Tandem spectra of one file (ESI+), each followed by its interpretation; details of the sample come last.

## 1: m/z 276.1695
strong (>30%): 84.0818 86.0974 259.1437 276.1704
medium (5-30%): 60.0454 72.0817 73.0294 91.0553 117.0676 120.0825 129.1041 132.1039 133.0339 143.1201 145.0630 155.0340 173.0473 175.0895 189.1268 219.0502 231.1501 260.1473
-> The ion is C15H22N3O2+. Likely class: Carboxylic acids and derivatives. (p = 0.98). Retention 0.8 min.
Possible structures for C15H21N3O2 [M+H]+ (probability): 3-(4-aminobutyl)-6-benzylpiperazine-2,5-dione, NCCCCC1NC(=O)C(Cc2ccccc2)NC1=O (0.11) | none of these (0.89)
Assigned peaks: 276.1704 precursor | 259.1437 C15H19N2O2+ loss of NH3 | 231.1501 C14H19N2O+ loss of CH3NO | 189.1268 C13H17O+ loss of C2H5N3O | 173.0473 C10H7NO2+• | 145.0630 C8H7N3+• | 91.0553 C7H7+ | 86.0974 C5H12N+ | 84.0818 C5H10N+ | 73.0294 C3H5O2+ | 72.0817 C4H10N+ | 60.0454 C2H6NO+

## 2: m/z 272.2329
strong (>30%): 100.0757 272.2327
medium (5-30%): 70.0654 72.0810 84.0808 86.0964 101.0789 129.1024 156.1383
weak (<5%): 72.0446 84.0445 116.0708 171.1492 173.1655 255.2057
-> Likely formula C14H29N3O2 ([M+H]+, ion C14H30N3O2+). (p = 0.91). Retention 1.4 min.
Assigned peaks: 272.2327 precursor | 255.2057 C14H27N2O2+ loss of NH3 | 156.1383 C9H18NO+ | 129.1024 C6H13N2O+ | 116.0708 C5H10NO2+ | 100.0757 C5H10NO+ | 86.0964 C5H12N+ | 84.0808 C5H10N+ | 72.0810 C4H10N+ | 70.0654 C4H8N+

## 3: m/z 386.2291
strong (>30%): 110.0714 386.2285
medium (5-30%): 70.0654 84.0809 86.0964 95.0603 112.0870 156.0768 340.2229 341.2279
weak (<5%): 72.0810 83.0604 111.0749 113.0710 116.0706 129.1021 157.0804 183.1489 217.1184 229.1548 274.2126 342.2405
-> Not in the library, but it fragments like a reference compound (CCCCCC(C)NC(Cc1cnc[nH]1)C(=O)O) offset by +132.0423 = +C5H8O4. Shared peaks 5, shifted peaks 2. Ion C18H32N3O6+, neutral C18H31N3O6. The formula is firmer than the structure. Retention 1.7 min.
Assigned peaks: 386.2285 precursor | 342.2405 C17H32N3O4+ loss of CO2 | 340.2229 C17H30N3O4+ loss of CH2O2 | 156.0768 C6H10N3O2+ | 112.0870 C5H10N3+ | 110.0714 C5H8N3+ | 95.0603 C5H7N2+ | 83.0604 C4H7N2+

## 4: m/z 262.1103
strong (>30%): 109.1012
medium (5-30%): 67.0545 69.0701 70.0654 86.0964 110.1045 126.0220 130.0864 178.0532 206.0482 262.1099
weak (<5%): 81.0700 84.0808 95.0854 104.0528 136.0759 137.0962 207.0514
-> Likely formula C11H19NO4S ([M+H]+, ion C11H20NO4S+). (p = 0.70). Retention 1.7 min.
Assigned peaks: 262.1099 precursor | 206.0482 C7H12NO4S+ loss of C4H8 | 178.0532 C6H12NO3S+ loss of C5H8O | 130.0864 C6H12NO2+ | 126.0220 C2H8NO3S+ | 109.1012 C8H13+ | 86.0964 C5H12N+ | 84.0808 C5H10N+ | 81.0700 C6H9+ | 70.0654 C4H8N+ | 69.0701 C5H9+ | 67.0545 C5H7+

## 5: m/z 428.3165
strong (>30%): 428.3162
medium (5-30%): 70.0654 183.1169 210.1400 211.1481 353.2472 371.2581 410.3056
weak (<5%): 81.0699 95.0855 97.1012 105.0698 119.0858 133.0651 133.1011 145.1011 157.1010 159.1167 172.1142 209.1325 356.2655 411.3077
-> Precursor ion composition C27H42NO3+; no structure assigned. Retention 4.1 min.
Assigned peaks: 428.3162 precursor | 410.3056 C27H40NO2+ loss of H2O | 371.2581 C24H35O3+ loss of C3H7N | 353.2472 C24H33O2+ loss of C3H9NO | 211.1481 C16H19+ | 210.1400 C16H18+• | 209.1325 C16H17+ | 183.1169 C14H15+ | 159.1167 C12H15+ | 157.1010 C12H13+ | 145.1011 C11H13+ | 133.1011 C10H13+ | 133.0651 C9H9O+ | 119.0858 C9H11+ | 105.0698 C8H9+ | 97.1012 C7H13+ | 95.0855 C7H11+ | 81.0699 C6H9+ | 70.0654 C4H8N+

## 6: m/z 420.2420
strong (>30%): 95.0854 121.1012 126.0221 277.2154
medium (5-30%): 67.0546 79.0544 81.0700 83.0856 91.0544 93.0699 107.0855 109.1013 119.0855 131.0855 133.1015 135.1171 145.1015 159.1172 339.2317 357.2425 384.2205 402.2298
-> Likely formula C20H37NO6S ([M+H]+, ion C20H38NO6S+). (p = 0.83). Retention 4.5 min.
Assigned peaks: 402.2298 C20H36NO5S+ loss of H2O | 384.2205 C20H34NO4S+ loss of 2 H2O | 277.2154 C18H29O2+ | 159.1172 C12H15+ | 145.1015 C11H13+ | 135.1171 C10H15+ | 133.1015 C10H13+ | 131.0855 C10H11+ | 126.0221 C2H8NO3S+ | 121.1012 C9H13+ | 119.0855 C9H11+ | 109.1013 C8H13+ | 107.0855 C8H11+ | 95.0854 C7H11+ | 93.0699 C7H9+ | 91.0544 C7H7+ | 83.0856 C6H11+ | 81.0700 C6H9+ | 79.0544 C6H7+ | 67.0546 C5H7+

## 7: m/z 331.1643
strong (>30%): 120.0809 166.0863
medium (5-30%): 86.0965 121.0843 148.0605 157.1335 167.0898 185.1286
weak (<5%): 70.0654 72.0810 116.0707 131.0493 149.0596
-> Ion formula probably C18H23N2O4+. Likely class: Carboxylic acids and derivatives. (p = 0.68). Retention 0.6 min.
Assigned peaks: 185.1286 C9H17N2O2+ | 166.0863 C9H12NO2+ | 157.1335 C8H17N2O+ | 148.0605 C5H10NO4+ | 120.0809 C8H10N+ | 86.0965 C5H12N+

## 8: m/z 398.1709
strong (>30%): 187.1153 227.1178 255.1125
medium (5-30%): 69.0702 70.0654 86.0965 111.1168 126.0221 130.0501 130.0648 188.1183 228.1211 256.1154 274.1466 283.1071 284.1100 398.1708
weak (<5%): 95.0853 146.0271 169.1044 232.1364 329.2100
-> Likely formula C21H23N3O5 ([M+H]+, ion C21H24N3O5+). (p = 0.92). Retention 3.0 min.
Assigned peaks: 398.1708 precursor | 283.1071 C16H15N2O3+ | 255.1125 C15H15N2O2+ | 227.1178 C14H15N2O+ | 130.0648 C9H8N+ | 130.0501 C5H8NO3+ | 111.1168 C8H15+ | 86.0965 C5H12N+ | 70.0654 C4H8N+ | 69.0702 C5H9+

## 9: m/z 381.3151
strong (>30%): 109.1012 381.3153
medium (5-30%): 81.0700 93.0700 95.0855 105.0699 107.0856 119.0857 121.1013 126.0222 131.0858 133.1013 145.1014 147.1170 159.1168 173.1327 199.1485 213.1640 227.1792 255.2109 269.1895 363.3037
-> The ion is C27H41O+. Likely class: Steroids and steroid derivatives. Possibly formed in the source. (p = 1.00). Retention 3.9 min.
Assigned peaks: 381.3153 precursor | 363.3037 C27H39+ loss of H2O | 269.1895 C19H25O+ | 255.2109 C19H27+ | 227.1792 C17H23+ | 213.1640 C16H21+ | 199.1485 C15H19+ | 173.1327 C13H17+ | 159.1168 C12H15+ | 147.1170 C11H15+ | 145.1014 C11H13+ | 133.1013 C10H13+ | 131.0858 C10H11+ | 121.1013 C9H13+ | 119.0857 C9H11+ | 109.1012 C8H13+ | 107.0856 C8H11+ | 105.0699 C8H9+ | 95.0855 C7H11+ | 93.0700 C7H9+ | 81.0700 C6H9+

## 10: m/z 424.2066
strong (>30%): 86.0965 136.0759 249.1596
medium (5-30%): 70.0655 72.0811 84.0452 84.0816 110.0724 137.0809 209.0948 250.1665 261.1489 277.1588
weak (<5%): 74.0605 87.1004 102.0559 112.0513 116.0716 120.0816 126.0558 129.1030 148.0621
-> Likely formula C20H29N3O7 ([M+H]+, ion C20H30N3O7+). Likely class: Polypeptides. (p = 0.97). Retention 1.4 min.
Possible structures for C20H29N3O7 [M+H]+ (probability): Ile-Tyr-Glu, CCC(C)C(N)C(=O)NC(Cc1ccc(O)cc1)C(=O)NC(CCC(=O)O)C(=O)O (0.43) | Leu-Tyr-Glu, CC(C)CC(N)C(=O)NC(Cc1ccc(O)cc1)C(=O)NC(CCC(=O)O)C(=O)O (0.07) | none of these (0.50)
Assigned peaks: 277.1588 C18H19N3+• | 261.1489 C16H21O3+ | 250.1665 C11H24NO5+ | 249.1596 C14H21N2O2+ | 136.0759 C8H10NO+ | 126.0558 C6H8NO2+ | 86.0965 C5H12N+ | 84.0816 C5H10N+ | 84.0452 C4H6NO+ | 72.0811 C4H10N+ | 70.0655 C4H8N+

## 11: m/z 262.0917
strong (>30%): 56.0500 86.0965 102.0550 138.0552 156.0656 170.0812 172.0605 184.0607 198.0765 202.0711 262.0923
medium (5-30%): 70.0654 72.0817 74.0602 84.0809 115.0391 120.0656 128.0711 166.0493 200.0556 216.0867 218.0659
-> The ion is C10H16NO7+. (p = 1.00). Retention 1.0 min.
Assigned peaks: 262.0923 precursor | 218.0659 C8H12NO6+ loss of C2H4O | 216.0867 C9H14NO5+ loss of CH2O2 | 202.0711 C8H12NO5+ loss of C2H4O2 | 200.0556 C8H10NO5+ loss of C2H6O2 | 198.0765 C9H12NO4+ loss of CH2O2 + H2O | 184.0607 C8H10NO4+ loss of C2H6O3 | 172.0605 C7H10NO4+ loss of C3H6O3 | 170.0812 C8H12NO3+ loss of C2H4O4 | 166.0493 C8H8NO3+ loss of C2H8O4 | 156.0656 C7H10NO3+ | 138.0552 C7H8NO2+ | 128.0711 C6H10NO2+ | 120.0656 C4H10NO3+ | 115.0391 C5H7O3+ | 102.0550 C4H8NO2+ | 86.0965 C5H12N+ | 84.0809 C5H10N+ | 74.0602 C3H8NO+ | 72.0817 C4H10N+ | 70.0654 C4H8N+ | 56.0500 C3H6N+

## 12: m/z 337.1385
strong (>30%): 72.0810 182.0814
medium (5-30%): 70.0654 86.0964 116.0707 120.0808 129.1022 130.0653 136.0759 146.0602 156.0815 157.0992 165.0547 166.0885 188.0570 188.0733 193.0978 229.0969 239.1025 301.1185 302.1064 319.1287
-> Likely formula C16H20N2O6 ([M+H]+, ion C16H21N2O6+). Likely class: Carboxylic acids and derivatives. (p = 0.90). Retention 1.4 min.
Assigned peaks: 319.1287 C16H19N2O5+ loss of H2O | 301.1185 C16H17N2O4+ loss of 2 H2O | 239.1025 C11H15N2O4+ loss of C5H6O2 | 229.0969 C13H13N2O2+ | 193.0978 C10H13N2O2+ | 182.0814 C9H12NO3+ | 165.0547 C9H9O3+ | 156.0815 C11H10N+ | 146.0602 C9H8NO+ | 136.0759 C8H10NO+ | 130.0653 C9H8N+ | 129.1022 C6H13N2O+ | 120.0808 C8H10N+ | 116.0707 C5H10NO2+ | 86.0964 C5H12N+ | 72.0810 C4H10N+ | 70.0654 C4H8N+

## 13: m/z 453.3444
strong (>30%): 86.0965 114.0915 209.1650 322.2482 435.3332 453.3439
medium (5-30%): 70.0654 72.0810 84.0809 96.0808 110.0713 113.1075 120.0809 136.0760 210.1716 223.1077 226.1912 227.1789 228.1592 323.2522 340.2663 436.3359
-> The ion is C24H45N4O4+. (p = 0.99). Retention 2.4 min.
Assigned peaks: 453.3439 precursor | 435.3332 C24H43N4O3+ loss of H2O | 322.2482 C18H32N3O2+ | 228.1592 C12H22NO3+ | 227.1789 C17H23+ | 226.1912 C12H24N3O+ | 223.1077 C11H15N2O3+ | 209.1650 C12H21N2O+ | 136.0760 C8H10NO+ | 120.0809 C8H10N+ | 114.0915 C6H12NO+ | 113.1075 C6H13N2+ | 110.0713 C5H8N3+ | 96.0808 C6H10N+ | 86.0965 C5H12N+ | 84.0809 C5H10N+ | 72.0810 C4H10N+ | 70.0654 C4H8N+

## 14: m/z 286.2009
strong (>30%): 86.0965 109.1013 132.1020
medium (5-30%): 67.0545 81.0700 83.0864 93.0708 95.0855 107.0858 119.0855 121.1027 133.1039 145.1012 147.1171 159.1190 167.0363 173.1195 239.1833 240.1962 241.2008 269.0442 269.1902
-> The ion is C15H28NO4+. Likely class: Carboxylic acids and derivatives. (p = 1.00). Retention 3.7 min.
Assigned peaks: 240.1962 C14H26NO2+ loss of CH2O2 | 147.1171 C11H15+ | 145.1012 C11H13+ | 132.1020 C6H14NO2+ | 119.0855 C9H11+ | 109.1013 C8H13+ | 107.0858 C8H11+ | 95.0855 C7H11+ | 93.0708 C7H9+ | 86.0965 C5H12N+ | 83.0864 C6H11+ | 81.0700 C6H9+ | 67.0545 C5H7+

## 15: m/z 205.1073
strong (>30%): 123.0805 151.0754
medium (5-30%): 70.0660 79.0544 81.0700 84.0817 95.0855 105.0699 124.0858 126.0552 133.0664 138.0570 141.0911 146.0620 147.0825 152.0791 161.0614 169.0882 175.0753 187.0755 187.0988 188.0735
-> Likely formula C9H16O5 ([M+H]+, ion C9H17O5+). (p = 0.98). Retention 1.9 min.
Possible structures for C9H16O5 [M+H]+ (probability): 4-hydroxynonanedioic acid, O=C(O)CCCCC(O)CCC(=O)O (0.14) | 3-hydroxynonanedioic acid, O=C(O)CCCCCC(O)CC(=O)O (in silico) (0.03) | none of these (0.83)
Assigned peaks: 151.0754 C9H11O2+ loss of 3 H2O | 141.0911 C8H13O2+ loss of CH2O2 + H2O | 123.0805 C8H11O+ loss of CH6O4 | 105.0699 C8H9+ | 95.0855 C7H11+ | 81.0700 C6H9+ | 79.0544 C6H7+

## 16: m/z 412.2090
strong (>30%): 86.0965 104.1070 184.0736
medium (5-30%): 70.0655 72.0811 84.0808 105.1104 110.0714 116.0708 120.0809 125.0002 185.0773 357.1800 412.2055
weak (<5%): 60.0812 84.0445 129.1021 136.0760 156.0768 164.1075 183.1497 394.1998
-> Likely formula C17H34NO8P ([M+H]+, ion C17H35NO8P+). (p = 0.91). Retention 2.3 min.
Assigned peaks: 412.2055 precursor | 394.1998 C17H33NO7P+ loss of H2O | 184.0736 C5H15NO4P+ | 136.0760 C8H10NO+ | 125.0002 C2H6O4P+ | 120.0809 C8H10N+ | 116.0708 C5H10NO2+ | 104.1070 C5H14NO+ | 86.0965 C5H12N+ | 84.0808 C5H10N+ | 84.0445 C4H6NO+ | 72.0811 C4H10N+ | 70.0655 C4H8N+ | 60.0812 C3H10N+

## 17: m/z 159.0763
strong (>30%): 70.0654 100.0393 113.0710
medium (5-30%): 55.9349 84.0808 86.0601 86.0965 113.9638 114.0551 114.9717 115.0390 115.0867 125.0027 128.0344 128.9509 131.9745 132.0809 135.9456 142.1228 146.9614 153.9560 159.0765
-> The ion is C6H11N2O3+. Possibly formed in the source. (p = 1.00). Retention 0.5 min.
Assigned peaks: 159.0765 precursor | 128.0344 C5H6NO3+ loss of CH5N | 115.0867 C5H11N2O+ loss of CO2 | 115.0390 C5H7O3+ loss of CH4N2 | 114.0551 C5H8NO2+ loss of CH3NO | 113.0710 C5H9N2O+ loss of CH2O2 | 100.0393 C4H6NO2+ loss of C2H5NO | 86.0601 C4H8NO+ loss of C2H3NO2 | 84.0808 C5H10N+ loss of CHNO3 | 70.0654 C4H8N+ loss of C2H3NO3

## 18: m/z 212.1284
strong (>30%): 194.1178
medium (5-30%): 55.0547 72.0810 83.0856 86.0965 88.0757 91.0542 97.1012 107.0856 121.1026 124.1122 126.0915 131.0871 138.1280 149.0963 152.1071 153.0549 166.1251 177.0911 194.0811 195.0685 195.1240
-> Likely formula C11H17NO3 ([M+H]+, ion C11H18NO3+). (p = 0.81). Retention 2.6 min.
Assigned peaks: 194.1178 C11H16NO2+ loss of H2O | 177.0911 C11H13O2+ loss of H2O + NH3 | 153.0549 C8H9O3+ loss of C3H9N | 152.1071 C9H14NO+ loss of C2H4O2 | 149.0963 C10H13O+ loss of CH5NO2 | 138.1280 C9H16N+ loss of C2H2O3 | 126.0915 C7H12NO+ loss of C4H6O2 | 124.1122 C8H14N+ loss of C3H4O3 | 107.0856 C8H11+ | 97.1012 C7H13+ | 91.0542 C7H7+ | 88.0757 C4H10NO+ | 86.0965 C5H12N+ | 83.0856 C6H11+ | 72.0810 C4H10N+ | 55.0547 C4H7+

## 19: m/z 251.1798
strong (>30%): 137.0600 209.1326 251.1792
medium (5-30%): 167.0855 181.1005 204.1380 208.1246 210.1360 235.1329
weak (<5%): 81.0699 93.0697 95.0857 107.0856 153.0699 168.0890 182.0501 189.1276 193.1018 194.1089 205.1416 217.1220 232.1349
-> Unknown. Retention 3.6 min.

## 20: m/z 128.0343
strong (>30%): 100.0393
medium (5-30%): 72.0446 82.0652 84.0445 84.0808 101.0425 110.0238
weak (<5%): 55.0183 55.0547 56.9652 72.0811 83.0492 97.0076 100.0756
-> The ion is C5H6NO3+. (p = 0.99). Retention 0.8 min.
Possible structures (probability): 2,5-dihydroxypyrrole-1-carbaldehyde, O=Cn1c(O)ccc1O as [M+H]+ (0.09) | alpha-Ketoglutaramate, NC(=O)CCC(=O)C(=O)O as [M+H-H2O]+ (0.05) | 2,5-dihydroxy-1H-pyrrole-3-carbaldehyde, O=Cc1cc(O)[nH]c1O as [M+H]+ (0.04) | none of these (0.82)
Assigned peaks: 110.0238 C5H4NO2+ loss of H2O | 100.0393 C4H6NO2+ loss of CO | 84.0445 C4H6NO+ loss of CO2 | 72.0446 C3H6NO+ loss of C2O2

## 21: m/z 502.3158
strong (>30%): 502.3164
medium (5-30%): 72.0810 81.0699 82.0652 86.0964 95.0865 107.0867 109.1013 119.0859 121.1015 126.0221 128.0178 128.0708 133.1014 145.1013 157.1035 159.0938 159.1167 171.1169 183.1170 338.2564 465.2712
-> The ion is C29H44NO6+. (p = 0.90). Retention 3.4 min.
Assigned peaks: 502.3164 precursor | 183.1170 C14H15+ | 171.1169 C13H15+ | 159.1167 C12H15+ | 145.1013 C11H13+ | 133.1014 C10H13+ | 128.0708 C6H10NO2+ | 121.1015 C9H13+ | 119.0859 C9H11+ | 109.1013 C8H13+ | 95.0865 C7H11+ | 86.0964 C5H12N+ | 82.0652 C5H8N+ | 81.0699 C6H9+ | 72.0810 C4H10N+

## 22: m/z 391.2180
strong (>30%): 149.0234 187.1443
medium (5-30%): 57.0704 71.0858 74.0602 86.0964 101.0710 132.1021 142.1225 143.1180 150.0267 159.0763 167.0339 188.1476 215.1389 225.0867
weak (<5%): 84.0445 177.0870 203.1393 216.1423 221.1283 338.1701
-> Likely formula C16H30N4O7 ([M+H]+, ion C16H31N4O7+). Likely class: Polypeptides. (p = 0.98). Retention 0.7 min.
Assigned peaks: 338.1701 C16H24N3O5+ loss of 2 H2O + NH3 | 215.1389 C10H19N2O3+ | 203.1393 C9H19N2O3+ | 187.1443 C9H19N2O2+ | 177.0870 C6H13N2O4+ | 167.0339 C8H7O4+ | 159.0763 C6H11N2O3+ | 149.0234 C8H5O3+ | 143.1180 C7H15N2O+ | 142.1225 C8H16NO+ | 132.1021 C6H14NO2+ | 101.0710 C4H9N2O+ | 86.0964 C5H12N+ | 74.0602 C3H8NO+ | 71.0858 C5H11+ | 57.0704 C4H9+

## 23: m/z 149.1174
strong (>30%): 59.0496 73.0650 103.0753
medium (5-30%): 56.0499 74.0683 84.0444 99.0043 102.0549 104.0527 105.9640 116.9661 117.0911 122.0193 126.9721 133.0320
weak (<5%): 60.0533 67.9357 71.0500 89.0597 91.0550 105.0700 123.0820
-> Likely formula C7H16O3 ([M+H]+, ion C7H17O3+). (p = 0.99). Retention 1.9 min.
Possible structures for C7H16O3 [M+H]+ (probability): 1-ethoxy-2-(2-methoxyethoxy)ethane, CCOCCOCCOC (0.33) | none of these (0.67)
Assigned peaks: 117.0911 C6H13O2+ loss of CH4O | 103.0753 C5H11O2+ loss of C2H6O | 89.0597 C4H9O2+ loss of C3H8O | 73.0650 C4H9O+ loss of C3H8O2 | 59.0496 C3H7O+ loss of C4H10O2

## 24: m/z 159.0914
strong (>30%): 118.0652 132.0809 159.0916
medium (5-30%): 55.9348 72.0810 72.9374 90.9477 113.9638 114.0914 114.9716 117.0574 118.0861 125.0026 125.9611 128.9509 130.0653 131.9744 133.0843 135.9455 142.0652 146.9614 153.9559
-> The ion is C10H11N2+. (p = 0.96). Retention 1.2 min.
Assigned peaks: 159.0916 precursor | 142.0652 C10H8N+ loss of NH3 | 132.0809 C9H10N+ loss of HCN | 130.0653 C9H8N+ loss of CH3N | 118.0652 C8H8N+ loss of C2H3N

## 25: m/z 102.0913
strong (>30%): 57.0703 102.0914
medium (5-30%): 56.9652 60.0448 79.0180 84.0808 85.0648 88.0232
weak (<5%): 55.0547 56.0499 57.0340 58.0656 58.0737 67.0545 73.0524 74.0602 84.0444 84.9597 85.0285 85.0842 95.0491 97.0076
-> The ion is C5H12NO+. (p = 1.00). Retention 0.8 min.
Assigned peaks: 102.0914 precursor | 85.0648 C5H9O+ loss of NH3 | 84.0808 C5H10N+ loss of H2O | 67.0545 C5H7+ loss of H2O + NH3 | 60.0448 C2H6NO+ loss of C3H6 | 58.0656 C3H8N+ loss of C2H4O | 57.0703 C4H9+ loss of CH3NO | 57.0340 C3H5O+ loss of C2H7N | 56.0499 C3H6N+ loss of C2H6O

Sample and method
Sample origin: Mus musculus
Mass spectrometer: Q-Exactive
Preparation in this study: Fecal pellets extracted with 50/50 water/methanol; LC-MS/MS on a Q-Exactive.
This injection: setting: On counter; extract: 50/50 water/methanol; dose: 4 weeks; genotype: LDLR knockout; time: collection 2; material: feces; cage: 12; latitude and longitude as deposited: 32.84 N, 117.26 W; treatment: room air control; medium: high-fat diet
Dataset: Mouse Fecal Metabolites
Accession: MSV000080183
